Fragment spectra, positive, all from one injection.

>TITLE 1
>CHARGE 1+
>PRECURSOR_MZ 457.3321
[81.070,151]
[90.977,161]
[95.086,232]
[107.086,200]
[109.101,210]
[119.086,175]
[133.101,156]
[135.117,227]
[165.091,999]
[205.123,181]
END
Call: Composition C29H45O4+; not identified further. Estimated probability 0.98. Retention 335 s.
Peak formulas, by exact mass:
- 205.123 C13H17O2+
- 165.091 C10H13O2+
- 135.117 C10H15+
- 133.101 C10H13+
- 119.086 C9H11+
- 109.101 C8H13+
- 107.086 C8H11+
- 95.086 C7H11+
- 81.070 C6H9+
Chance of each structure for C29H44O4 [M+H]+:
- CC(=CCCC(C)=CCCC1(C)CCc2c(C)c(O)c(C)c(C)c2O1)CCC=C(CO)CO (0.15)
- other (0.85)

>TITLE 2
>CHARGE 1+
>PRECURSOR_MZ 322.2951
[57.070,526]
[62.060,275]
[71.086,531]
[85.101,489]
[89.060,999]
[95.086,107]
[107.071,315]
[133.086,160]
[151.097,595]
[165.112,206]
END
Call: Composition C17H40NO4+; not identified further. Class: Organooxygen compounds. Estimated probability 0.98. Retention 344 s.
Peak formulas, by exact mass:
- 165.112 C7H17O4+
- 151.097 C6H15O4+
- 107.071 C4H11O3+
- 95.086 C7H11+
- 85.101 C6H13+
- 71.086 C5H11+
- 57.070 C4H9+

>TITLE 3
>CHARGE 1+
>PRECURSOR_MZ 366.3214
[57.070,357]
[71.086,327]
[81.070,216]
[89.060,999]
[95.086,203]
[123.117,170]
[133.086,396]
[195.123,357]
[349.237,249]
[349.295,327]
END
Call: Likely formula C19H40O5 ([M+NH4]+, ion C19H44NO5+). Estimated probability 0.94. Retention 345 s.
Peak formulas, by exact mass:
- 349.295 C19H41O5+ (NH3 lost)
- 195.123 C8H19O5+
- 123.117 C9H15+
- 95.086 C7H11+
- 81.070 C6H9+
- 71.086 C5H11+
- 57.070 C4H9+
Chance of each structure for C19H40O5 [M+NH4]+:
- 2-[2-[2-(2-undecoxyethoxy)ethoxy]ethoxy]ethanol, CCCCCCCCCCCOCCOCCOCCOCCO (0.31)
- other (0.69)

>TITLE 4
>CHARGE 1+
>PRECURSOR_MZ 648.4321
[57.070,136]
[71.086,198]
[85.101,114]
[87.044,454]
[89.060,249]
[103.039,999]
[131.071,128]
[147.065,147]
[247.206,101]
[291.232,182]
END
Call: Likely formula C33H58O11 ([M+NH4]+, ion C33H62NO11+). Estimated probability 0.95. Retention 350 s.
Peak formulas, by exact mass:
- 291.232 C19H31O2+
- 247.206 C17H27O+
- 147.065 C6H11O4+
- 131.071 C6H11O3+
- 103.039 C4H7O3+
- 89.060 C4H9O2+
- 87.044 C4H7O2+
- 85.101 C6H13+
- 71.086 C5H11+
- 57.070 C4H9+
Chance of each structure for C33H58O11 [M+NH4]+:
- CCCCCCCCCc1ccc(OCCOCCOCCOCCOCCOCCOCCOCCOCC(=O)O)cc1 (in silico) (0.11)
- CCC(C)CCC(CC)c1ccc(OCCOCCOCCOCCOCCOCCOCCOCCOCC(=O)O)cc1 (0.05)
- other (0.84)

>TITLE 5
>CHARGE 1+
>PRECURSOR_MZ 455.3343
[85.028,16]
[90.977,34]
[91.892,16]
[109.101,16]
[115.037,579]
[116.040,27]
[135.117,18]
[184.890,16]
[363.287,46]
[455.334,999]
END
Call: Likely formula C24H48O6 ([M+Na]+, ion C24H48NaO6+). Estimated probability 0.95. Retention 357 s.
Peak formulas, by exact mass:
- 455.334 C24H48NaO6+ (precursor)
- 363.287 C21H40NaO3+ (C3H8O3 lost)
- 115.037 C3H8NaO3+

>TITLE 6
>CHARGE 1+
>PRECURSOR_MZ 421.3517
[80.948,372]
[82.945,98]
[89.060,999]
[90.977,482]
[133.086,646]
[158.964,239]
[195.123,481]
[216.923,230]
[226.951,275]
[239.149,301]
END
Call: Likely formula C23H48O6 ([M+H]+, ion C23H49O6+). Estimated probability 0.95. Retention 378 s.
Peak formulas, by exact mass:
- 239.149 C10H23O6+
- 195.123 C8H19O5+
Chance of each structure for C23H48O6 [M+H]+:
- 2-[2-[2-[2-(2-tridecoxyethoxy)ethoxy]ethoxy]ethoxy]ethanol, CCCCCCCCCCCCCOCCOCCOCCOCCOCCO (0.30)
- other (0.70)

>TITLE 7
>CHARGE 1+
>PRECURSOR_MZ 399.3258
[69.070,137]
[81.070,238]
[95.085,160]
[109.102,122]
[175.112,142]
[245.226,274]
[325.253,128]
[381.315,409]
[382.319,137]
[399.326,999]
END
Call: Composition C27H43O2+; not identified further. Estimated probability 1.00. Retention 388 s.
Peak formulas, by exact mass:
- 399.326 C27H43O2+ (precursor)
- 381.315 C27H41O+ (H2O lost)
- 325.253 C23H33O+ (C4H10O lost)
- 245.226 C18H29+
- 175.112 C12H15O+
- 109.102 C8H13+
- 95.085 C7H11+
- 81.070 C6H9+
- 69.070 C5H9+

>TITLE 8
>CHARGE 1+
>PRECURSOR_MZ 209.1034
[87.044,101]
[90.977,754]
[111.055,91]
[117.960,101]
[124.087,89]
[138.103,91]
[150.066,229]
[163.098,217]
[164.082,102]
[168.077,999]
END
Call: Composition C9H13N4O2+; not identified further. Estimated probability 0.94. Retention 430 s.
Peak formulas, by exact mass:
- 168.077 C7H10N3O2+ (C2H3N lost)
- 164.082 C8H10N3O+ (CH3NO lost)
- 163.098 C8H11N4+ (CH2O2 lost)
- 150.066 C7H8N3O+ (C2H5NO lost)
- 138.103 C7H12N3+ (C2HNO2 lost)
- 124.087 C6H10N3+ (C3H3NO2 lost)
- 111.055 C5H7N2O+ (C4H6N2O lost)
- 87.044 C4H7O2+

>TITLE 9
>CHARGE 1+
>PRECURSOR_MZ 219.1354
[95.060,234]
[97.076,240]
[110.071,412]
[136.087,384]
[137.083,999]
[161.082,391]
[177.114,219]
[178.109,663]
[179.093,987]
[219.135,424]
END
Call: Composition C10H15N6+; not identified further. Estimated probability 0.97. Retention 475 s.
Peak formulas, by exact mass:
- 219.135 C10H15N6+ (precursor)
- 178.109 C8H12N5+ (C2H3N lost)
- 161.082 C8H9N4+ (C2H6N2 lost)
- 137.083 C6H9N4+ (C4H6N2 lost)
- 136.087 C7H10N3+ (C3H5N3 lost)
- 110.071 C5H8N3+
- 97.076 C5H9N2+
- 95.060 C5H7N2+

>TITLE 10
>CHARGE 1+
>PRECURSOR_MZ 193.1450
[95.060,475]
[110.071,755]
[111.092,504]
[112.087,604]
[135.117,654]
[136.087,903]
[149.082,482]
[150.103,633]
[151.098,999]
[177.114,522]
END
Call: Composition C10H17N4+; not identified further. Another ion of the same compound would help confirm this. Estimated probability 0.98. Retention 488 s.
Peak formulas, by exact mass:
- 151.098 C7H11N4+ (C3H6 lost)
- 150.103 C8H12N3+ (C2H5N lost)
- 149.082 C7H9N4+ (C3H8 lost)
- 136.087 C7H10N3+ (C3H7N lost)
- 112.087 C5H10N3+ (C5H7N lost)
- 111.092 C6H11N2+ (C4H6N2 lost)
- 110.071 C5H8N3+ (C5H9N lost)
- 95.060 C5H7N2+ (C5H10N2 lost)

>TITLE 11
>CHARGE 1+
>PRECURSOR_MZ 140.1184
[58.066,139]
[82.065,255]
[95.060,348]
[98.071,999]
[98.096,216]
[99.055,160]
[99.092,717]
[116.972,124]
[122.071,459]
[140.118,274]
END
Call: Composition C7H14N3+; not identified further. Estimated probability 0.94. Retention 492 s.
Peak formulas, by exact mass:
- 140.118 C7H14N3+ (precursor)
- 99.092 C5H11N2+ (C2H3N lost)
- 98.096 C6H12N+ (CH2N2 lost)
- 98.071 C4H8N3+ (C3H6 lost)
- 95.060 C5H7N2+ (C2H7N lost)
- 82.065 C5H8N+ (C2H6N2 lost)
- 58.066 C3H8N+ (C4H6N2 lost)

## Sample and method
Organism or sample type: Homo sapiens
Mass spectrometer: Q Exactive
Study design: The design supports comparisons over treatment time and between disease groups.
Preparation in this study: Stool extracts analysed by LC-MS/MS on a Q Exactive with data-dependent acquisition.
This injection: clinical group: Crohn's disease; material: feces; time: week 6
Dataset: Untargeted Metabolomics Samples UCSD
Tags: untargeted metabolomics, LCMS
